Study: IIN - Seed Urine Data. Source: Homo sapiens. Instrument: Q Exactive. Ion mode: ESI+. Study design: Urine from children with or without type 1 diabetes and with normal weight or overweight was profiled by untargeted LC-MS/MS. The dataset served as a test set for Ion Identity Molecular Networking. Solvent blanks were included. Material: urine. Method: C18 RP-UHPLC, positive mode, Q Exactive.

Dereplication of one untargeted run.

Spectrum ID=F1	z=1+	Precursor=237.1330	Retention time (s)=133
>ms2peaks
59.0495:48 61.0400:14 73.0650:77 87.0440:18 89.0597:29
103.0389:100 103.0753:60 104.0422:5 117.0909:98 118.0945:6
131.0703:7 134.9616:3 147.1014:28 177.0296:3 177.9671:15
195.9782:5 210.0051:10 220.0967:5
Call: Likely formula C10H20O6 ([M+H]+, ion C10H21O6+). (p = 0.99).
Peak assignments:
147.1014 = C7H15O3+
131.0703 = C6H11O3+
117.0909 = C6H13O2+
103.0753 = C5H11O2+
103.0389 = C4H7O3+
89.0597 = C4H9O2+
87.0440 = C4H7O2+
73.0650 = C4H9O+
59.0495 = C3H7O+

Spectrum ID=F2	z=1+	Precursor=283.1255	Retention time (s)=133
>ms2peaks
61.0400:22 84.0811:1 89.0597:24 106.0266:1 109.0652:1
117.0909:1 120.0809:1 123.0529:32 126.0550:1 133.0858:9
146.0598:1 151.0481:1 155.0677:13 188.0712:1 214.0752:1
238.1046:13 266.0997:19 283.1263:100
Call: Likely formula C11H20N2O5 ([M+Na]+, ion C11H20N2NaO5+). Likely class: Carboxylic acids and derivatives. (p = 0.98).
Peak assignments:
283.1263 = precursor
266.0997 = C11H17NNaO5+
238.1046 = C10H17NNaO4+
188.0712 = C11H10NO2+
155.0677 = C6H12NaO3+
133.0858 = C6H13O3+
123.0529 = C4H8N2NaO+
120.0809 = C8H10N+
117.0909 = C6H13O2+
89.0597 = C4H9O2+
84.0811 = C5H10N+
Ranked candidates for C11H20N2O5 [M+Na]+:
NC(=O)CCC(NC(=O)CCCCCO)C(=O)O (in silico), p=0.09
5-amino-2-[(2-butoxyacetyl)amino]-5-oxopentanoic acid, CCCCOCC(=O)NC(CCC(N)=O)C(=O)O, p=0.04
other, p=0.87

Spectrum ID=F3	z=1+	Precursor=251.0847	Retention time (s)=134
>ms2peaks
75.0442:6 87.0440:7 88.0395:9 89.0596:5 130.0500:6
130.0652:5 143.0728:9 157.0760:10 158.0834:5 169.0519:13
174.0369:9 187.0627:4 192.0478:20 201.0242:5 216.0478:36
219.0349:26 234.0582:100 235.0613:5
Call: Likely formula C12H14N2O2S ([M+H]+, ion C12H15N2O2S+). (p = 0.99).
Peak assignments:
234.0582 = C12H12NO2S+
219.0349 = C11H9NO2S+•
216.0478 = C12H10NOS+
192.0478 = C10H10NOS+
174.0369 = C10H8NS+
169.0519 = C11H7NO+•
157.0760 = C10H9N2+
130.0652 = C9H8N+
88.0395 = C3H6NO2+
87.0440 = C4H7O2+
75.0442 = C3H7O2+
Ranked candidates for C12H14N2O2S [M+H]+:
CSc1[nH]c2ccccc2c1CC(N)C(=O)O (in silico), p=0.18
other, p=0.82

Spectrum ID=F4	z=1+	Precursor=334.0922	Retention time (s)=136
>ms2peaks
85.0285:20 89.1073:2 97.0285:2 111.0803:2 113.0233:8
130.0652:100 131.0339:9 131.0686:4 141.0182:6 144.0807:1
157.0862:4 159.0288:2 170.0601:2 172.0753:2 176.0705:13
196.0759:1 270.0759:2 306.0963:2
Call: Composition C16H16NO7+; not identified further. (p = 0.99).
Peak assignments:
176.0705 = C10H10NO2+
141.0182 = C6H5O4+
131.0339 = C5H7O4+
130.0652 = C9H8N+
113.0233 = C5H5O3+
85.0285 = C4H5O2+
Ranked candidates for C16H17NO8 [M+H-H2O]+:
Indolylacetylglucuronide, O=C(Cc1c[nH]c2ccccc12)OC1OC(C(=O)O)C(O)C(O)C1O, p=0.07
O=C(O)Cc1cn(C2OC(C(=O)O)C(O)C(O)C2O)c2ccccc12 (in silico), p=0.04
other, p=0.89

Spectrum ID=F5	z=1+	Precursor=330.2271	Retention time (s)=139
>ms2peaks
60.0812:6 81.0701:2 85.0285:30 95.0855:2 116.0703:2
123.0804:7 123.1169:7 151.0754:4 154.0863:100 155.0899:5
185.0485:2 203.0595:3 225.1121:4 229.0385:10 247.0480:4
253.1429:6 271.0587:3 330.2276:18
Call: Composition C17H32NO5+; not identified further. Likely class: Fatty Acyls. (p = 0.95).
Peak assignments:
330.2276 = precursor
253.1429 = C14H21O4+
154.0863 = C8H12NO2+
123.1169 = C9H15+
123.0804 = C8H11O+
85.0285 = C4H5O2+
60.0812 = C3H10N+

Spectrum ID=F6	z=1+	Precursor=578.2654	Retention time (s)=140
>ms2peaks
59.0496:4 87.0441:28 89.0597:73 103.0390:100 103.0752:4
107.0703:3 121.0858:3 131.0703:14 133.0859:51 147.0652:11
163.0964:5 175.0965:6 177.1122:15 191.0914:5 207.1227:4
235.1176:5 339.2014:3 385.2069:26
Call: Likely formula C22H40O16 ([M+NH4]+, ion C22H44NO16+). Likely class: Organooxygen compounds. (p = 0.99).
Peak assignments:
385.2069 = C16H33O10+
235.1176 = C10H19O6+
191.0914 = C8H15O5+
177.1122 = C8H17O4+
175.0965 = C8H15O4+
163.0964 = C7H15O4+
147.0652 = C6H11O4+
133.0859 = C6H13O3+
131.0703 = C6H11O3+
103.0390 = C4H7O3+
89.0597 = C4H9O2+
87.0441 = C4H7O2+
59.0496 = C3H7O+
Ranked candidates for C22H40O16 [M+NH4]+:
O=C(COCCOCCOCCOCCOCCOCCOCCO)OC1OC(C(=O)O)C(O)C(O)C1O (in silico), p=0.14
other, p=0.86

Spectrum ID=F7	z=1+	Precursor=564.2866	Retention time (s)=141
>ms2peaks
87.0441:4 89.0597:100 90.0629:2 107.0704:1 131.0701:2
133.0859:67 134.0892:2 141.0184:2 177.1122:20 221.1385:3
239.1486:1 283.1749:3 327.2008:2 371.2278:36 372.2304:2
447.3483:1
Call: Likely formula C22H42O15 ([M+NH4]+, ion C22H46NO15+). Likely class: Organooxygen compounds. (p = 0.99).
Peak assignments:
371.2278 = C16H35O9+
177.1122 = C8H17O4+
133.0859 = C6H13O3+
89.0597 = C4H9O2+
87.0441 = C4H7O2+
Ranked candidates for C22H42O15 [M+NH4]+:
O=C(O)C1OC(OCCOCCOCCOCCOCCOCCOCCOCCO)C(O)C(O)C1O (in silico), p=0.16
other, p=0.84

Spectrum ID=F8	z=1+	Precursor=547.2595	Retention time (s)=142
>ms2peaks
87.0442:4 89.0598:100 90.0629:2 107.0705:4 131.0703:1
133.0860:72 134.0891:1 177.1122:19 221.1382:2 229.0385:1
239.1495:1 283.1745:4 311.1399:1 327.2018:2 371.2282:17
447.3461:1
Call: Composition C22H43O15+; not identified further. This ion alone may not settle the call. (p = 0.97).
Peak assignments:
371.2282 = C16H35O9+
177.1122 = C8H17O4+
133.0860 = C6H13O3+
89.0598 = C4H9O2+

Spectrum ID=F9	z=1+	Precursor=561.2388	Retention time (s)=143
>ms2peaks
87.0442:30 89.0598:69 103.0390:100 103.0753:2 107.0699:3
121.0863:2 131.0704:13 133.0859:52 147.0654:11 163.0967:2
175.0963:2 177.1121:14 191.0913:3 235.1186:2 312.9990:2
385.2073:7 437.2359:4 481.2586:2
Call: Composition C22H41O16+; not identified further. This ion alone may not settle the call. (p = 0.94).
Peak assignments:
385.2073 = C16H33O10+
177.1121 = C8H17O4+
147.0654 = C6H11O4+
133.0859 = C6H13O3+
131.0704 = C6H11O3+
103.0390 = C4H7O3+
89.0598 = C4H9O2+
87.0442 = C4H7O2+

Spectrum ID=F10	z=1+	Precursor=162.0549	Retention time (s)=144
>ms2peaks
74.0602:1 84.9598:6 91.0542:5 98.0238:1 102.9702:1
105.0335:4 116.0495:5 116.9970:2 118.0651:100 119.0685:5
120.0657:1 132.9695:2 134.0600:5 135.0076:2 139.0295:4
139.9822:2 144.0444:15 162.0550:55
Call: Composition C9H8NO2+; not identified further. Likely class: Indoles and derivatives. (p = 1.00).
Peak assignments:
162.0550 = precursor
144.0444 = C9H6NO+
134.0600 = C8H8NO+
118.0651 = C8H8N+
116.0495 = C8H6N+
105.0335 = C7H5O+
91.0542 = C7H7+

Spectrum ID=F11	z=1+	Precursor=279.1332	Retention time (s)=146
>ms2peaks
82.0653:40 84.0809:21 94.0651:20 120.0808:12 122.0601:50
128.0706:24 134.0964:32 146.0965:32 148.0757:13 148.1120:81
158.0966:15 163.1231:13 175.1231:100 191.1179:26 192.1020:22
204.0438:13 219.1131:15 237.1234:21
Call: Ion formula probably C14H19N2O4+. (p = 0.52).
Peak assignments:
237.1234 = C12H17N2O3+
219.1131 = C12H15N2O2+
192.1020 = C11H14NO2+
191.1179 = C11H15N2O+
175.1231 = C11H15N2+
163.1231 = C10H15N2+
158.0966 = C11H12N+
148.1120 = C10H14N+
148.0757 = C9H10NO+
146.0965 = C10H12N+
134.0964 = C9H12N+
128.0706 = C6H10NO2+
122.0601 = C7H8NO+
120.0808 = C8H10N+
94.0651 = C6H8N+
84.0809 = C5H10N+
82.0653 = C5H8N+

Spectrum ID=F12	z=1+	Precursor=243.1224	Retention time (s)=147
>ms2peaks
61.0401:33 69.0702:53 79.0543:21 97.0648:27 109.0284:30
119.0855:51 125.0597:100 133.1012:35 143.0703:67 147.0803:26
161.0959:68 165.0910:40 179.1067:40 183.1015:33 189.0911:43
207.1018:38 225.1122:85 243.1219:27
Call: Composition C12H19O5+; not identified further. (p = 1.00).
Peak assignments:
243.1219 = precursor
225.1122 = C12H17O4+
207.1018 = C12H15O3+
189.0911 = C12H13O2+
183.1015 = C10H15O3+
179.1067 = C11H15O2+
165.0910 = C10H13O2+
161.0959 = C11H13O+
147.0803 = C10H11O+
143.0703 = C7H11O3+
133.1012 = C10H13+
125.0597 = C7H9O2+
119.0855 = C9H11+
109.0284 = C6H5O2+
97.0648 = C6H9O+
79.0543 = C6H7+
69.0702 = C5H9+

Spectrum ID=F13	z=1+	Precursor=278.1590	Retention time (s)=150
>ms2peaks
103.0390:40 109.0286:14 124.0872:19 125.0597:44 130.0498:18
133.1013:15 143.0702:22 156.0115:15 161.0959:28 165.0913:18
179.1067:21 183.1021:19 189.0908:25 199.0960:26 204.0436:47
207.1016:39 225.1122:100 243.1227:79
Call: Likely formula C12H20O6 ([M+NH4]+, ion C12H24NO6+). (p = 0.97).
Peak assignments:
243.1227 = C12H19O5+
225.1122 = C12H17O4+
207.1016 = C12H15O3+
199.0960 = C10H15O4+
189.0908 = C12H13O2+
183.1021 = C10H15O3+
179.1067 = C11H15O2+
165.0913 = C10H13O2+
161.0959 = C11H13O+
143.0702 = C7H11O3+
133.1013 = C10H13+
125.0597 = C7H9O2+
109.0286 = C6H5O2+
103.0390 = C4H7O3+

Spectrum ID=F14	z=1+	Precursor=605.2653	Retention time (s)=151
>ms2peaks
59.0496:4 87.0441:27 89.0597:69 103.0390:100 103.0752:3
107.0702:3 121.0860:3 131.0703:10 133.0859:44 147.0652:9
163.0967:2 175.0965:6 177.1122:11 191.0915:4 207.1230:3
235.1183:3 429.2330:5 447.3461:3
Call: Composition C24H45O17+; not identified further. This ion alone may not settle the call. (p = 0.94).
Peak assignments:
429.2330 = C18H37O11+
177.1122 = C8H17O4+
175.0965 = C8H15O4+
147.0652 = C6H11O4+
133.0859 = C6H13O3+
131.0703 = C6H11O3+
103.0390 = C4H7O3+
89.0597 = C4H9O2+
87.0441 = C4H7O2+

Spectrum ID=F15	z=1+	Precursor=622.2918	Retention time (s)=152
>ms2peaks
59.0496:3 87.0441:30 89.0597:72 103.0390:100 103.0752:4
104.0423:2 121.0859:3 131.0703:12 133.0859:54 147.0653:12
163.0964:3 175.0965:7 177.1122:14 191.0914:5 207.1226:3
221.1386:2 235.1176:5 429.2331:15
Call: Likely formula C24H44O17 ([M+NH4]+, ion C24H48NO17+). Likely class: Organooxygen compounds. (p = 0.97).
Peak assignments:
429.2331 = C18H37O11+
235.1176 = C10H19O6+
191.0914 = C8H15O5+
177.1122 = C8H17O4+
175.0965 = C8H15O4+
147.0653 = C6H11O4+
133.0859 = C6H13O3+
131.0703 = C6H11O3+
103.0390 = C4H7O3+
89.0597 = C4H9O2+
87.0441 = C4H7O2+
Ranked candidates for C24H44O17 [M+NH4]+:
O=C(COCCOCCOCCOCCOCCOCCOCCOCCO)OC1OC(C(=O)O)C(O)C(O)C1O (in silico), p=0.14
other, p=0.86

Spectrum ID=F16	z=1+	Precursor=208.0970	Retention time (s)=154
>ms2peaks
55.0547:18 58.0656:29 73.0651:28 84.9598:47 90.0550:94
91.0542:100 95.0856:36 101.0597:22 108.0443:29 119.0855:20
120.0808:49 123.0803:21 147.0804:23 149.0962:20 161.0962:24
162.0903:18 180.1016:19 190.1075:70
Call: Likely formula C11H13NO3 ([M+H]+, ion C11H14NO3+). (p = 0.91).
Peak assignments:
180.1016 = C10H14NO2+
149.0962 = C10H13O+
147.0804 = C10H11O+
123.0803 = C8H11O+
120.0808 = C8H10N+
119.0855 = C9H11+
108.0443 = C6H6NO+
101.0597 = C5H9O2+
95.0856 = C7H11+
91.0542 = C7H7+
90.0550 = C3H8NO2+
73.0651 = C4H9O+
58.0656 = C3H8N+
55.0547 = C4H7+
Ranked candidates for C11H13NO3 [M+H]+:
phenylacetylalanine, CC(NC(=O)Cc1ccccc1)C(=O)O, p=0.10
Phenylacetylglycine methyl ester, COC(=O)CNC(=O)Cc1ccccc1, p=0.03
other, p=0.87

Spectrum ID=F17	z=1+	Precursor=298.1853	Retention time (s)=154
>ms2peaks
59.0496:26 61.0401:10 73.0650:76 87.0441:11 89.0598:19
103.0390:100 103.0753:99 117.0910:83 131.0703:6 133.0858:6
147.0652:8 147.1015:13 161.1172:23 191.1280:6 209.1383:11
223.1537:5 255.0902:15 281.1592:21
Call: Likely formula C12H24O7 ([M+NH4]+, ion C12H28NO7+). (p = 0.94).
Peak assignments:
281.1592 = C12H25O7+
223.1537 = C10H23O5+
209.1383 = C9H21O5+
191.1280 = C9H19O4+
161.1172 = C8H17O3+
147.1015 = C7H15O3+
147.0652 = C6H11O4+
133.0858 = C6H13O3+
131.0703 = C6H11O3+
117.0910 = C6H13O2+
103.0753 = C5H11O2+
103.0390 = C4H7O3+
89.0598 = C4H9O2+
87.0441 = C4H7O2+
73.0650 = C4H9O+
59.0496 = C3H7O+

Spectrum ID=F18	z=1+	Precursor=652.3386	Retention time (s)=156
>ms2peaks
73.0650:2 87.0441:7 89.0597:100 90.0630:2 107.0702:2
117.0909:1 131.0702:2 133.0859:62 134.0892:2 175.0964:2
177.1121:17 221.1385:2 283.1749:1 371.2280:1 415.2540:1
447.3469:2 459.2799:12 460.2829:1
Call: Likely formula C26H50O17 ([M+NH4]+, ion C26H54NO17+). Likely class: Organooxygen compounds. (p = 0.97).
Peak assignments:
459.2799 = C20H43O11+
177.1121 = C8H17O4+
133.0859 = C6H13O3+
89.0597 = C4H9O2+
87.0441 = C4H7O2+
Ranked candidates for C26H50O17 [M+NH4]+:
O=C(O)C1OC(OCCOCCOCCOCCOCCOCCOCCOCCOCCOCCO)C(O)C(O)C1O (in silico), p=0.15
other, p=0.85

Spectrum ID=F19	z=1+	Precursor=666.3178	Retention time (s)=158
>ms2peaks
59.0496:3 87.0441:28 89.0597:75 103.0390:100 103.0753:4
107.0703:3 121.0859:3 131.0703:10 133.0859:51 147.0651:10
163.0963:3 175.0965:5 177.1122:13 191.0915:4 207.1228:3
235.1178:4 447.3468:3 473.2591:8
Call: Likely formula C26H48O18 ([M+NH4]+, ion C26H52NO18+). Likely class: Organooxygen compounds. (p = 0.96).
Peak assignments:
473.2591 = C20H41O12+
235.1178 = C10H19O6+
191.0915 = C8H15O5+
177.1122 = C8H17O4+
175.0965 = C8H15O4+
147.0651 = C6H11O4+
133.0859 = C6H13O3+
131.0703 = C6H11O3+
103.0390 = C4H7O3+
89.0597 = C4H9O2+
87.0441 = C4H7O2+
Ranked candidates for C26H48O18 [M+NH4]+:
O=C(COCCOCCOCCOCCOCCOCCOCCOCCOCCO)OC1OC(C(=O)O)C(O)C(O)C1O (in silico), p=0.09
O=C(O)COCCOCCOCCOCCOCCOCCOCCOCCOCCOC1OC(C(=O)O)C(O)C(O)C1O (in silico), p=0.04
other, p=0.87

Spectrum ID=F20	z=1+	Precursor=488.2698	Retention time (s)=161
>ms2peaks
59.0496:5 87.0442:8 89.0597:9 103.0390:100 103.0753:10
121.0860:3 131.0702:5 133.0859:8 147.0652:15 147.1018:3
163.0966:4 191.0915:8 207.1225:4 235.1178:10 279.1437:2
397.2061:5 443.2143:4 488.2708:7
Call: Likely formula C20H38O12 ([M+NH4]+, ion C20H42NO12+). Likely class: Carboxylic acids and derivatives. (p = 0.90).
Peak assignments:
488.2708 = precursor
443.2143 = C18H35O12+
397.2061 = C17H33O10+
235.1178 = C10H19O6+
207.1225 = C9H19O5+
191.0915 = C8H15O5+
147.0652 = C6H11O4+
133.0859 = C6H13O3+
131.0702 = C6H11O3+
103.0753 = C5H11O2+
103.0390 = C4H7O3+
89.0597 = C4H9O2+
87.0442 = C4H7O2+
59.0496 = C3H7O+
Ranked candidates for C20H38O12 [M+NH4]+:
CCOC(=O)COCCOCCOCCOCCOCCOCCOCCOCC(=O)O (in silico), p=0.15
COC(=O)CCOCCOCCOCCOCCOCCOCCOCCOCC(=O)O, p=0.13
COC(=O)COCCOCCOCCOCCOCCOCCOCCOCC(=O)OC, p=0.04
CC(=O)OCCOCCOCCOCCOCCOCCOCCOCCOCC(=O)O, p=0.03
other, p=0.65

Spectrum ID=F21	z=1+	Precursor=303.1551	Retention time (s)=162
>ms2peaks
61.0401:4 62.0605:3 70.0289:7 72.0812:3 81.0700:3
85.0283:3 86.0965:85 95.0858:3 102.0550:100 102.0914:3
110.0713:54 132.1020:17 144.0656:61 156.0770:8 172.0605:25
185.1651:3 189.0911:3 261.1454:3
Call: Likely formula C13H22N2O6 ([M+H]+, ion C13H23N2O6+). (p = 0.91).
Peak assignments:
172.0605 = C7H10NO4+
144.0656 = C6H10NO3+
132.1020 = C6H14NO2+
102.0550 = C4H8NO2+
86.0965 = C5H12N+
70.0289 = C3H4NO+

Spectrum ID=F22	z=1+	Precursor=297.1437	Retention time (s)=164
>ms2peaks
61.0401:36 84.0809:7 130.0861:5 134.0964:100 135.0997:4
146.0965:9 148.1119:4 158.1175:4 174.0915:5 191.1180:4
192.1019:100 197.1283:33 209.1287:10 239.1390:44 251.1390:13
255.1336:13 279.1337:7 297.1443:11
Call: Likely formula C14H20N2O5 ([M+H]+, ion C14H21N2O5+). Likely class: Carboxylic acids and derivatives. (p = 0.98).
Peak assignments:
297.1443 = precursor
279.1337 = C14H19N2O4+
255.1336 = C12H19N2O4+
251.1390 = C13H19N2O3+
239.1390 = C12H19N2O3+
209.1287 = C11H17N2O2+
197.1283 = C10H17N2O2+
192.1019 = C11H14NO2+
191.1180 = C11H15N2O+
174.0915 = C11H12NO+
148.1119 = C10H14N+
146.0965 = C10H12N+
134.0964 = C9H12N+
130.0861 = C6H12NO2+
84.0809 = C5H10N+
Ranked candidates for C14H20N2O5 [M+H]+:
CC(=O)NC(CCCCn1cccc1C(=O)CO)C(=O)O (in silico), p=0.11
CC(=O)NC(CCCCn1c(C=O)ccc1CO)C(=O)O (in silico), p=0.03
other, p=0.86

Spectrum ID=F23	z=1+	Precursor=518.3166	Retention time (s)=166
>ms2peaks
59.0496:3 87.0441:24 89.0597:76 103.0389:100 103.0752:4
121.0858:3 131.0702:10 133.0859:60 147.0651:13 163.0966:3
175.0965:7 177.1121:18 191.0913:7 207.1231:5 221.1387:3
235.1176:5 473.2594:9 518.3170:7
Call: Likely formula C22H44O12 ([M+NH4]+, ion C22H48NO12+). Likely class: Carboxylic acids and derivatives. (p = 0.94).
Peak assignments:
518.3170 = precursor
473.2594 = C20H41O12+
235.1176 = C10H19O6+
207.1231 = C9H19O5+
191.0913 = C8H15O5+
177.1121 = C8H17O4+
175.0965 = C8H15O4+
147.0651 = C6H11O4+
133.0859 = C6H13O3+
131.0702 = C6H11O3+
103.0389 = C4H7O3+
89.0597 = C4H9O2+
87.0441 = C4H7O2+
Ranked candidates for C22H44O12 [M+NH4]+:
CCOC(=O)COCCOCCOCCOCCOCCOCCOCCOCCOCCO (in silico), p=0.20
COC(=O)CCOCCOCCOCCOCCOCCOCCOCCOCCOCCO, p=0.03
other, p=0.77

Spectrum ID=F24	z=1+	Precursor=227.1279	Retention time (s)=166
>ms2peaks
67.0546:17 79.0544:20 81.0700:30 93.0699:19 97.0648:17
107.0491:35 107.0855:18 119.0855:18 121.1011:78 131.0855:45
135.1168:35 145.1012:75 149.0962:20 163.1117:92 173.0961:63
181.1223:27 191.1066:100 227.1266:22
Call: Composition C12H19O4+; not identified further. (p = 1.00).
Peak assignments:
227.1266 = precursor
191.1066 = C12H15O2+
181.1223 = C11H17O2+
173.0961 = C12H13O+
163.1117 = C11H15O+
149.0962 = C10H13O+
145.1012 = C11H13+
135.1168 = C10H15+
131.0855 = C10H11+
121.1011 = C9H13+
119.0855 = C9H11+
107.0855 = C8H11+
107.0491 = C7H7O+
97.0648 = C6H9O+
93.0699 = C7H9+
81.0700 = C6H9+
79.0544 = C6H7+
67.0546 = C5H7+

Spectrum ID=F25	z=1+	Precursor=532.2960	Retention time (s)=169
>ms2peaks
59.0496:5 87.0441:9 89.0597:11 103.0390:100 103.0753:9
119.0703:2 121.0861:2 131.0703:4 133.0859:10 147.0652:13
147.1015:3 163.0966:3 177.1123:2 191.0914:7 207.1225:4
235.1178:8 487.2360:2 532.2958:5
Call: Likely formula C22H42O13 ([M+NH4]+, ion C22H46NO13+). Likely class: Carboxylic acids and derivatives. (p = 0.98).
Peak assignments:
532.2958 = precursor
235.1178 = C10H19O6+
191.0914 = C8H15O5+
147.0652 = C6H11O4+
133.0859 = C6H13O3+
131.0703 = C6H11O3+
103.0753 = C5H11O2+
103.0390 = C4H7O3+
89.0597 = C4H9O2+
87.0441 = C4H7O2+
59.0496 = C3H7O+
Ranked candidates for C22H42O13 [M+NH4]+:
COC(=O)CCOCCOCCOCCOCCOCCOCCOCCOCCOCC(=O)O, p=0.21
O=CCOCCOCCOCCOCCOCCOCCOCCOCCOCCOCC(=O)O, p=0.18
COC(=O)COCCOCCOCCOCCOCCOCCOCCOCCOCC(=O)OC, p=0.06
CC(=O)OCCOCCOCCOCCOCCOCCOCCOCCOCCOCC(=O)O, p=0.06
other, p=0.49

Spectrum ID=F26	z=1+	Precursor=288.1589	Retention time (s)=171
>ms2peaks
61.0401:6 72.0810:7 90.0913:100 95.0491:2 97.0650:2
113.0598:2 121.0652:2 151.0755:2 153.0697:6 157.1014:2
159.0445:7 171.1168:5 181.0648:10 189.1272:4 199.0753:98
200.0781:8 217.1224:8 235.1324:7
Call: Likely formula C17H21NO3 ([M+H]+, ion C17H22NO3+). Likely class: Benzene and substituted derivatives. (p = 0.93).
Peak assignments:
235.1324 = C14H19O3+
217.1224 = C14H17O2+
199.0753 = C13H11O2+
189.1272 = C13H17O+
171.1168 = C13H15+
159.0445 = C10H7O2+
153.0697 = C12H9+
90.0913 = C4H12NO+
72.0810 = C4H10N+

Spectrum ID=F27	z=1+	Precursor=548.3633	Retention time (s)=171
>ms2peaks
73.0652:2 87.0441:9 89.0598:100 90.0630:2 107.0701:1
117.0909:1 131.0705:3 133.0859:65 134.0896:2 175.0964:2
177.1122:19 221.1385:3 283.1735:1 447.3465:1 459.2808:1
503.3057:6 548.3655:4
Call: Likely formula C24H50O12 ([M+NH4]+, ion C24H54NO12+). Likely class: Organooxygen compounds. (p = 0.95).
Peak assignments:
548.3655 = precursor
503.3057 = C22H47O12+
177.1122 = C8H17O4+
133.0859 = C6H13O3+
89.0598 = C4H9O2+
87.0441 = C4H7O2+
Ranked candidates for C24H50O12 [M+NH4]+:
CCOCCOCCOCCOCCOCCOCCOCCOCCOCCOCCOCCO (in silico), p=0.13
other, p=0.87

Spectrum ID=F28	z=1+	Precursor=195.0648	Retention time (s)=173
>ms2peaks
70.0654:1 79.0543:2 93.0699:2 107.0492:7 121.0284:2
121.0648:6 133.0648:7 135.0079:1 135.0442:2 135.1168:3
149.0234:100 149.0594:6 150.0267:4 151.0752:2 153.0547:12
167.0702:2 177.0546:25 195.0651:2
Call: Composition C10H11O4+; not identified further. (p = 0.99).
Peak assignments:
195.0651 = precursor
177.0546 = C10H9O3+
153.0547 = C8H9O3+
149.0594 = C9H9O2+
149.0234 = C8H5O3+
133.0648 = C9H9O+
121.0648 = C8H9O+
107.0492 = C7H7O+

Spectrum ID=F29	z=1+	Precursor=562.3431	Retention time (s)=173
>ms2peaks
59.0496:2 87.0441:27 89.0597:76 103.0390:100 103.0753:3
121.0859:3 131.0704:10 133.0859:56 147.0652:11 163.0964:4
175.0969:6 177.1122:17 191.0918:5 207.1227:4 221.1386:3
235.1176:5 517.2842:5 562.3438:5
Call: Likely formula C24H48O13 ([M+NH4]+, ion C24H52NO13+). Likely class: Carboxylic acids and derivatives. (p = 0.99).
Peak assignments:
562.3438 = precursor
517.2842 = C22H45O13+
235.1176 = C10H19O6+
207.1227 = C9H19O5+
191.0918 = C8H15O5+
177.1122 = C8H17O4+
175.0969 = C8H15O4+
163.0964 = C7H15O4+
147.0652 = C6H11O4+
133.0859 = C6H13O3+
131.0704 = C6H11O3+
103.0390 = C4H7O3+
89.0597 = C4H9O2+
87.0441 = C4H7O2+
Ranked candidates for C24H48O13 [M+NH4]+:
CCOC(=O)COCCOCCOCCOCCOCCOCCOCCOCCOCCOCCO (in silico), p=0.19
COC(=O)CCOCCOCCOCCOCCOCCOCCOCCOCCOCCOCCO, p=0.03
other, p=0.78
